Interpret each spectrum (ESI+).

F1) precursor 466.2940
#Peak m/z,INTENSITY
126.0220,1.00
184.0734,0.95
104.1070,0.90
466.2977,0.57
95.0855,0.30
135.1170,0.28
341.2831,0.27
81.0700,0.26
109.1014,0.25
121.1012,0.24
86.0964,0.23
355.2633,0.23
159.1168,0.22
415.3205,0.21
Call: Level 3: LPC 14:1 | C22H44NO7P | [M+H]+. Double-bond position and branching are not determined. It comes off at 4.7 min.
Annotated peaks: 466.2977 C22H45NO7P+ precursor; 184.0734 C5H15NO4P+; 159.1168 C12H15+; 135.1170 C10H15+; 121.1012 C9H13+; 109.1014 C8H13+; 104.1070 C5H14NO+; 95.0855 C7H11+; 86.0964 C5H12N+; 81.0700 C6H9+

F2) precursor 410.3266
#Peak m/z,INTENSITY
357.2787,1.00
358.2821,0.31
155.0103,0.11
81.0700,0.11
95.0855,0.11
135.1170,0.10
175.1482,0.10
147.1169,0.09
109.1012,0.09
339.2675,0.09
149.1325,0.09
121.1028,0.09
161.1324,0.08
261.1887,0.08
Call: [M+NH4]+, C24H40O4, CC(CCC(=O)O)C1CCC2C3C(O)CC4CC(O)CCC4(C)C3CCC12C, ChenoDeoxyCholic acid [level 2] Could also be Deoxycholic acid (CC(CCC(=O)O)C1CCC2C3CCC4CC(O)CCC4(C)C3CC(O)C12C). (Steroids and steroid derivatives). It comes off at 4.7 min.
Annotated peaks: 357.2787 C24H37O2+; 339.2675 C24H35O+; 175.1482 C13H19+; 161.1324 C12H17+; 149.1325 C11H17+; 147.1169 C11H15+; 135.1170 C10H15+; 109.1012 C8H13+; 95.0855 C7H11+; 81.0700 C6H9+

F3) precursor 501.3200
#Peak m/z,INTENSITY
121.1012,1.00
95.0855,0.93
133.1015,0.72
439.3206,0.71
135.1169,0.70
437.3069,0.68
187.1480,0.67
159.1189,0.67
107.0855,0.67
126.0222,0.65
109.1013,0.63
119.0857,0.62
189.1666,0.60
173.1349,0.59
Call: Tentative composition C30H45O6+. Estimated probability 0.80. It comes off at 4.7 min.
Annotated peaks: 439.3206 C29H43O3+; 437.3069 C29H41O3+; 187.1480 C14H19+; 135.1169 C10H15+; 133.1015 C10H13+; 121.1012 C9H13+; 119.0857 C9H11+; 109.1013 C8H13+; 107.0855 C8H11+; 95.0855 C7H11+

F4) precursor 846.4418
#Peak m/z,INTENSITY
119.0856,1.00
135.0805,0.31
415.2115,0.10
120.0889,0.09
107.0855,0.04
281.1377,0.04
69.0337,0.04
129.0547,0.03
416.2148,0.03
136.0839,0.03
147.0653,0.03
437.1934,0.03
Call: Unassigned. It comes off at 4.9 min.

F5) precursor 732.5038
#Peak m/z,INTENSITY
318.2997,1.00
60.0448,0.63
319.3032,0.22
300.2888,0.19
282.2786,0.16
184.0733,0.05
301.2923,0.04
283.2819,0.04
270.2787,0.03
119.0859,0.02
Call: Not annotated. It comes off at 4.9 min.

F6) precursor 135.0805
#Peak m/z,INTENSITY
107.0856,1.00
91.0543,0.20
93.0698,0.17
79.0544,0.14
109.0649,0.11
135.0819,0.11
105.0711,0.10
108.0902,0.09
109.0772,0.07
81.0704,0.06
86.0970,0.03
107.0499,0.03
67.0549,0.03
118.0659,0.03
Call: Composition C9H11O+; not identified further. Likely class: Benzene and substituted derivatives. Possibly formed in the source. Estimated probability 1.00. Possibly an in-source product of F4. It comes off at 4.9 min.
Annotated peaks: 135.0819 C9H11O+ precursor; 109.0649 C7H9O+; 107.0856 C8H11+; 105.0711 C8H9+; 93.0698 C7H9+; 91.0543 C7H7+; 81.0704 C6H9+; 79.0544 C6H7+

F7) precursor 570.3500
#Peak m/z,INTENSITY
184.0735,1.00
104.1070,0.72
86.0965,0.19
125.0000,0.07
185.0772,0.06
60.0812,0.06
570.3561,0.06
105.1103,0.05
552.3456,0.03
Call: [M+H]+ of LPC 22:5, C30H52NO7P; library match, given at the level the spectrum supports. (lysophosphatidylcholine). It comes off at 5.2 min.
Annotated peaks: 570.3561 C30H53NO7P+ precursor; 552.3456 C30H51NO6P+; 184.0735 C5H15NO4P+; 125.0000 C2H6O4P+; 104.1070 C5H14NO+; 86.0965 C5H12N+

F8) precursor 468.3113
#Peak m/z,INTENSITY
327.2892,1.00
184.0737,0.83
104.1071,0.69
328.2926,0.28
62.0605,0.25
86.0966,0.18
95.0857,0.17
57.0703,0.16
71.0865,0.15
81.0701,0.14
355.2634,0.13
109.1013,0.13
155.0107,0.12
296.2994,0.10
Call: Composition C22H47NO7P+; not identified further. Likely class: Glycerophospholipids. Estimated probability 1.00. It comes off at 5.3 min.
Annotated peaks: 327.2892 C20H39O3+; 184.0737 C5H15NO4P+; 155.0107 C3H8O5P+; 109.1013 C8H13+; 104.1071 C5H14NO+; 95.0857 C7H11+; 86.0966 C5H12N+; 81.0701 C6H9+; 71.0865 C5H11+; 62.0605 C2H8NO+; 57.0703 C4H9+

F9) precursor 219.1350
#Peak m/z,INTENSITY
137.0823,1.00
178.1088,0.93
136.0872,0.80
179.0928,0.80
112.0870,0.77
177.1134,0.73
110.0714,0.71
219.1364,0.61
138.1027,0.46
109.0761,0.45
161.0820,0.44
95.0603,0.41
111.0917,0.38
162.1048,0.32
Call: Composition C10H15N6+; not identified further. Estimated probability 0.97. It comes off at 5.8 min.
Annotated peaks: 219.1364 C10H15N6+ precursor; 178.1088 C8H12N5+; 161.0820 C8H9N4+; 138.1027 C7H12N3+; 137.0823 C6H9N4+; 136.0872 C7H10N3+; 112.0870 C5H10N3+; 111.0917 C6H11N2+; 110.0714 C5H8N3+; 109.0761 C6H9N2+; 95.0603 C5H7N2+

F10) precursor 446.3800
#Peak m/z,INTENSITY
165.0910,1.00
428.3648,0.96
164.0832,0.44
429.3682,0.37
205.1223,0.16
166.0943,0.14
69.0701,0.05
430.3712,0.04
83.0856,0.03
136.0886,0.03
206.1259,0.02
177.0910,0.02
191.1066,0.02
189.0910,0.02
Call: Unknown. It comes off at 6.0 min.

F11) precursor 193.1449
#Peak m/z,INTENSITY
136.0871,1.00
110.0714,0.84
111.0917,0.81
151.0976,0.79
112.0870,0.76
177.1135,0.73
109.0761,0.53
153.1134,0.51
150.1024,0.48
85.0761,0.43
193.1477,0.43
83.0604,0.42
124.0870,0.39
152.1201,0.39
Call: The ion is best explained as C10H17N4+. It comes off at 7.1 min.
Annotated peaks: 153.1134 C7H13N4+; 151.0976 C7H11N4+; 150.1024 C8H12N3+; 136.0871 C7H10N3+; 124.0870 C6H10N3+; 112.0870 C5H10N3+; 111.0917 C6H11N2+; 110.0714 C5H8N3+; 109.0761 C6H9N2+; 85.0761 C4H9N2+; 83.0604 C4H7N2+

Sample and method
Source: Mus musculus
Acquired on: Q Exactive
Sample: treatment: intermittent hypoxia and hypercapnia; genotype: Ldlr knockout; material: feces; medium: high-fat diet; method: RPLC positive mode Q Exactive; time: age 14.5 weeks; health: obstructive sleep apnea model
Study: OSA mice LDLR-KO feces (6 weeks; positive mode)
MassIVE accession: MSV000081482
